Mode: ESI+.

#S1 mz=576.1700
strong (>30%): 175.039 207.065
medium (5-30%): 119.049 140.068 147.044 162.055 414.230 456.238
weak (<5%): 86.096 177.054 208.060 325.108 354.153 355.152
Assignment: Composition C27H30NO13+; not identified further. Likely class: Organooxygen compounds. RT 2.9 min.
Assigned peaks: 325.108 = C19H17O5+; 207.065 = C11H11O4+; 175.039 = C10H7O3+; 162.055 = C9H8NO2+; 147.044 = C9H7O2+; 119.049 = C8H7O+

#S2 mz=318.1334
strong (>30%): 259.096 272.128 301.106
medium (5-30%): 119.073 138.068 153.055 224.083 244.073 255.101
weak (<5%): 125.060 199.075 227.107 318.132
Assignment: Composition C17H20NO5+; not identified further. RT 2.7 min.
Assigned peaks: 318.132 = precursor; 301.106 = C17H17O5+ (NH3 lost); 272.128 = C16H18NO3+ (CH2O2 lost); 259.096 = C15H15O4+ (C2H5NO lost); 255.101 = C16H15O3+ (CH5NO2 lost); 224.083 = C15H12O2+•; 153.055 = C8H9O3+ (C9H11NO2 lost); 138.068 = C8H10O2+•

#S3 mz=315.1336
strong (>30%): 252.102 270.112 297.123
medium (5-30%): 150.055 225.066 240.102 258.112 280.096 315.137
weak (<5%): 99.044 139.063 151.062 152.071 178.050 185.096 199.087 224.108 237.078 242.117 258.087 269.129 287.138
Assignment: Ion C17H19N2O4+, likely [M+H]+ of C17H18N2O4; structure open. RT 2.6 min.
Assigned peaks: 315.137 = precursor; 297.123 = C17H17N2O3+ (H2O lost); 280.096 = C17H14NO3+ (H2O + NH3 lost); 270.112 = C16H16NO3+ (CH3NO lost); 269.129 = C16H17N2O2+ (CH2O2 lost); 258.112 = C15H16NO3+ (C2H3NO lost); 252.102 = C16H14NO2+ (CH5NO2 lost); 240.102 = C15H14NO2+ (C2H5NO2 lost); 225.066 = C13H9N2O2+ (C4H10O2 lost); 199.087 = C12H11N2O+ (C5H8O3 lost); 178.050 = C9H8NO3+ (C8H11NO lost); 150.055 = C8H8NO2+ (C9H11NO2 lost); 99.044 = C5H7O2+

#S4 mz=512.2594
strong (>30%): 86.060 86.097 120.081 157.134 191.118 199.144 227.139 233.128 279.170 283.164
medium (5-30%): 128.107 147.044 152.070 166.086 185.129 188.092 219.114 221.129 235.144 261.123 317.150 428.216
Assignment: Ion C24H38N3O9+, likely [M+H]+ of C24H37N3O9; structure open. RT 2.6 min.
Assigned peaks: 428.216 = C23H30N3O5+ (CH8O4 lost); 317.150 = C17H21N2O4+ (C7H17NO5 lost); 283.164 = C14H23N2O4+; 279.170 = C15H23N2O3+; 261.123 = C14H17N2O3+; 235.144 = C13H19N2O2+; 233.128 = C13H17N2O2+; 227.139 = C11H19N2O3+; 221.129 = C12H17N2O2+; 219.114 = C12H15N2O2+; 199.144 = C10H19N2O2+; 191.118 = C11H15N2O+; 188.092 = C8H14NO4+; 185.129 = C9H17N2O2+; 166.086 = C9H12NO2+; 157.134 = C8H17N2O+; 152.070 = C8H10NO2+; 147.044 = C9H7O2+; 128.107 = C7H14NO+; 120.081 = C8H10N+; 86.097 = C5H12N+; 86.060 = C4H8NO+

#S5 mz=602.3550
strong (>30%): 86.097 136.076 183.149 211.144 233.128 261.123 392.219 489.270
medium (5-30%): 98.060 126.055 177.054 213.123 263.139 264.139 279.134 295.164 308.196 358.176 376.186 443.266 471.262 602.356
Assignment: Ion C31H48N5O7+, likely [M+H]+ of C31H47N5O7; structure open. RT 2.8 min.
Assigned peaks: 602.356 = precursor; 489.270 = C25H37N4O6+ (C6H11NO lost); 443.266 = C24H35N4O4+ (C7H13NO3 lost); 392.219 = C20H30N3O5+; 376.186 = C19H26N3O5+; 358.176 = C19H24N3O4+; 308.196 = C16H26N3O3+; 295.164 = C15H23N2O4+; 279.134 = C14H19N2O4+; 264.139 = C18H18NO+; 263.139 = C14H19N2O3+; 261.123 = C14H17N2O3+; 233.128 = C13H17N2O2+; 213.123 = C10H17N2O3+; 211.144 = C11H19N2O2+; 183.149 = C10H19N2O+; 177.054 = C10H9O3+; 136.076 = C8H10NO+; 126.055 = C6H8NO2+; 98.060 = C5H8NO+; 86.097 = C5H12N+

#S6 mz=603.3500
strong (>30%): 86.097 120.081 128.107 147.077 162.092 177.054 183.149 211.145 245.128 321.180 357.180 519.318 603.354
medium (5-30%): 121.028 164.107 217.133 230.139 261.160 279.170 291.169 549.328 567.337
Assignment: Ion C30H47N6O7+, likely [M+H]+ of C30H46N6O7; structure open. Likely class: Polypeptides. RT 2.7 min.
Assigned peaks: 603.354 = precursor; 549.328 = C28H45N4O7+ (C2H2N2 lost); 519.318 = C27H43N4O6+ (C3H4N2O lost); 357.180 = C20H25N2O4+; 279.170 = C15H23N2O3+; 261.160 = C15H21N2O2+; 245.128 = C14H17N2O2+; 217.133 = C13H17N2O+; 211.145 = C11H19N2O2+; 183.149 = C10H19N2O+; 177.054 = C10H9O3+; 164.107 = C10H14NO+; 162.092 = C10H12NO+; 147.077 = C5H11N2O3+; 128.107 = C7H14NO+; 121.028 = C7H5O2+; 120.081 = C8H10N+; 86.097 = C5H12N+

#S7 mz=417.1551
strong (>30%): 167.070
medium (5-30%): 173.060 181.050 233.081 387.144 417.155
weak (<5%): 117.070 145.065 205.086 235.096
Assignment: Composition C22H25O8+; not identified further. Likely class: Furanoid lignans. RT 2.8 min.
Assigned peaks: 417.155 = precursor; 387.144 = C21H23O7+ (CH2O lost); 233.081 = C13H13O4+ (C9H12O4 lost); 205.086 = C12H13O3+; 181.050 = C9H9O4+; 173.060 = C11H9O2+; 167.070 = C9H11O3+; 145.065 = C10H9O+
Ranked candidates for C22H26O9 [M+H-H2O]+: Ciwujiatone, COc1cc(C(=O)C2COC(c3cc(OC)c(O)c(OC)c3)C2CO)cc(OC)c1O, p=34%; not listed, p=66%

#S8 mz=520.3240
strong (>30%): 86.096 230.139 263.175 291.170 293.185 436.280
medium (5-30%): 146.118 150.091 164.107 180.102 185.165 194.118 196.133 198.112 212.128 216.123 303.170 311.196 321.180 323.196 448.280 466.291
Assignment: Composition C24H46N3O9+; not identified further. This ion alone may not settle the call. RT 2.9 min.
Assigned peaks: 466.291 = C24H40N3O6+ (3 H2O lost); 448.280 = C24H38N3O5+ (H8O4 lost); 436.280 = C23H38N3O5+ (CH8O4 lost); 311.196 = C16H27N2O4+; 263.175 = C15H23N2O2+; 230.139 = C11H20NO4+; 216.123 = C10H18NO4+; 212.128 = C11H18NO3+; 198.112 = C10H16NO3+; 196.133 = C11H18NO2+; 194.118 = C11H16NO2+; 185.165 = C10H21N2O+; 180.102 = C10H14NO2+; 164.107 = C10H14NO+; 150.091 = C9H12NO+; 146.118 = C7H16NO2+; 86.096 = C5H12N+

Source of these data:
Sample origin: Zea mays, Bacillus subtilis
MS platform: Q-Exactive
Preparation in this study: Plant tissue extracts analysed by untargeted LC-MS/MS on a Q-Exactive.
Sample: material: seed; time: time point T2
Project: Corn Time Laps II
Keywords: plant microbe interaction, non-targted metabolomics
